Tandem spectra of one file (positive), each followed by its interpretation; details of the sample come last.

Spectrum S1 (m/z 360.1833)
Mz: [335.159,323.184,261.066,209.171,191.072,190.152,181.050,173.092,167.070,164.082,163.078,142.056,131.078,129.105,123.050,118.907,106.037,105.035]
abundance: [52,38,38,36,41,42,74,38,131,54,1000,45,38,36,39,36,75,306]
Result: The ion is C20H26NO5+. (p = 0.91). Retention time: 2.1 min.
Fragment ions: 105.035 C7H5O+ | 163.078 C10H11O2+ (loss of C10H15NO3) | 181.050 C9H9O4+ (loss of C11H17NO) | 191.072 C11H11O3+ (loss of C9H15NO2)

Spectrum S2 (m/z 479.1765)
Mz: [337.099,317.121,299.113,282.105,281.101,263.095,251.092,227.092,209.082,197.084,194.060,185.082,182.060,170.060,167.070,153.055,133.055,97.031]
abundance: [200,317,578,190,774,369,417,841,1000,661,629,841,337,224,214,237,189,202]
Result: C20H30O13, [M+H]+: Kelampayoside A or an isomer (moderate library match). COc1cc(OC2OC(COC3OCC(O)(CO)C3O)C(O)C(O)C2O)cc(OC)c1OC Could also be 2-[(3,4,5-trihydroxyoxan-2-yl)oxymethyl]-6-(3,4,5-trimethoxyphenoxy)oxane-3,4,5-triol (COc1cc(OC2OC(COC3OCC(O)C(O)C3O)C(O)C(O)C2O)cc(OC)c1OC). Retention time: 2.2 min.
Fragment ions: 153.055 C8H9O3+ | 167.070 C9H11O3+ | 185.082 C9H13O4+ | 197.084 C10H13O4+ | 209.082 C11H13O4+ | 227.092 C11H15O5+ | 251.092 C13H15O5+ | 263.095 C14H15O5+ | 299.113 C14H19O7+ (loss of C6H12O6)

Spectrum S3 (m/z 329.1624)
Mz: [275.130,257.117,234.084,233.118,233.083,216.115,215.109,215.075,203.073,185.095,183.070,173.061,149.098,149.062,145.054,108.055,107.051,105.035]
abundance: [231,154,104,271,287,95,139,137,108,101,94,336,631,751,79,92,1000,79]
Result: C16H25O7+; most likely C16H24O7 as [M+H]+. No structure assigned. (p = 0.95). Retention time: 2.5 min.
Fragment ions: 105.035 C7H5O+ | 107.051 C7H7O+ | 149.062 C9H9O2+ (loss of C7H16O5) | 149.098 C10H13O+ (loss of C6H12O6) | 173.061 C11H9O2+ (loss of C5H16O5) | 215.109 C14H15O2+ (loss of C2H10O5) | 233.083 C13H13O4+ (loss of C3H12O3) | 233.118 C14H17O3+ (loss of C2H8O4) | 257.117 C16H17O3+ (loss of H8O4) | 275.130 C16H19O4+ (loss of 3 H2O)
Candidates for C16H24O7 [M+H]+, with the chance of each: Rhododendrin, CC(CCc1ccc(O)cc1)OC1OC(CO)C(O)C(O)C1O 47% | CC(O)CCc1ccc(OC2OC(CO)C(O)C(O)C2O)cc1 10% | something else 43%

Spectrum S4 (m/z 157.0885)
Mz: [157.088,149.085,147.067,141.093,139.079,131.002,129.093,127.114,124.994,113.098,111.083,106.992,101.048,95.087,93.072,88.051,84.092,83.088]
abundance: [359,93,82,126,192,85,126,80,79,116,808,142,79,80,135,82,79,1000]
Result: The ion is C8H13O3+. (p = 1.00). Retention time: 2.6 min.
Fragment ions: 83.088 C6H11+ (loss of C2H2O3) | 93.072 C7H9+ (loss of CH2O2 + H2O) | 95.087 C7H11+ (loss of CH2O3) | 111.083 C7H11O+ (loss of CH2O2) | 113.098 C7H13O+ (loss of CO2) | 129.093 C7H13O2+ (loss of CO) | 157.088 C8H13O3+ precursor
Candidates, with the chance of each: Suberic acid, O=C(O)CCCCCCC(=O)O as [M+H-H2O]+ 14% | 3,3,5-trimethyloxane-2,6-dione, CC1CC(C)(C)C(=O)OC1=O as [M+H]+ 7% | 3,3,5,5-tetramethyloxolane-2,4-dione, CC1(C)OC(=O)C(C)(C)C1=O as [M+H]+ 4% | something else 75%

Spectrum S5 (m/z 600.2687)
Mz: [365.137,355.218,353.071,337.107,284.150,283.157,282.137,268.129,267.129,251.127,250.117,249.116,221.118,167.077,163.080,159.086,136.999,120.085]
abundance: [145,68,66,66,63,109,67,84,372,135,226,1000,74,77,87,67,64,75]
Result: The ion is C28H42NO13+. Likely class: Lignan glycosides. (p = 1.00). Retention time: 2.7 min.
Fragment ions: 221.118 C13H17O3+ | 249.116 C14H17O4+ | 282.137 C14H20NO5+ | 283.157 C15H23O5+ | 284.150 C14H22NO5+ | 353.071 C12H17O12+

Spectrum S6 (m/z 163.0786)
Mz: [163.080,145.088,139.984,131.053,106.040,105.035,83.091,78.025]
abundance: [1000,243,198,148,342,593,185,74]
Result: Unassigned. Retention time: 3.5 min.

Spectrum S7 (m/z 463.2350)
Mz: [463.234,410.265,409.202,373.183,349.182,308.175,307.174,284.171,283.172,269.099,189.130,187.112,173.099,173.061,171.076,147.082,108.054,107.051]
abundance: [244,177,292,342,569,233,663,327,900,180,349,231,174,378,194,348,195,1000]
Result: C25H35O8+; most likely C25H34O8 as [M+H]+. No structure assigned. (p = 0.94). Retention time: 3.6 min.
Fragment ions: 107.051 C7H7O+ | 147.082 C10H11O+ | 173.061 C11H9O2+ | 173.099 C12H13O+ | 187.112 C13H15O+ | 189.130 C13H17O+ | 283.172 C19H23O2+ (loss of C6H12O6) | 349.182 C23H25O3+ (loss of C2H10O5) | 373.183 C25H25O3+ (loss of H10O5) | 409.202 C25H29O5+ (loss of 3 H2O) | 463.234 C25H35O8+ precursor
Candidates for C25H34O8 [M+H]+, with the chance of each: OCC1OC(OC(CCCCc2ccc(O)cc2)CCc2ccc(O)cc2)C(O)C(O)C1O 10% | something else 90%

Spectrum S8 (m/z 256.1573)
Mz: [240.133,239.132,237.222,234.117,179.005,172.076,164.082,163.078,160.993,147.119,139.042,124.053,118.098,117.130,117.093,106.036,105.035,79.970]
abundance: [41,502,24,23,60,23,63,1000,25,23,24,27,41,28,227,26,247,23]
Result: C13H22NO4+; most likely C13H18O4 as [M+NH4]+. No structure assigned. Likely class: Benzene and substituted derivatives. (p = 0.95). Retention time: 4.1 min.
Fragment ions: 105.035 C7H5O+ (loss of C6H17NO3) | 117.093 C6H13O2+ (loss of C7H9NO2) | 163.078 C10H11O2+ (loss of C3H11NO2) | 239.132 C13H19O4+ (loss of NH3)
Candidates for C13H18O4 [M+NH4]+, with the chance of each: 1-(2-hydroxypropoxy)propan-2-yl benzoate, CC(O)COCC(C)OC(=O)c1ccccc1 28% | 1-(1-hydroxypropan-2-yloxy)propan-2-yl benzoate, CC(CO)OCC(C)OC(=O)c1ccccc1 9% | 2-(2-hydroxypropoxy)propyl benzoate, CC(O)COC(C)COC(=O)c1ccccc1 7% | 2-(1-hydroxypropan-2-yloxy)propyl benzoate, CC(CO)OC(C)COC(=O)c1ccccc1 3% | something else 53%

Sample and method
Organism: Homo sapiens
Instrument: maXis
Preparation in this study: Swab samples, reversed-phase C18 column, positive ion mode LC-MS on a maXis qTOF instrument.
This injection: material: skin swab, foot; method: C18 column, positive mode, maXis
Data set: Surferbiome Morocco
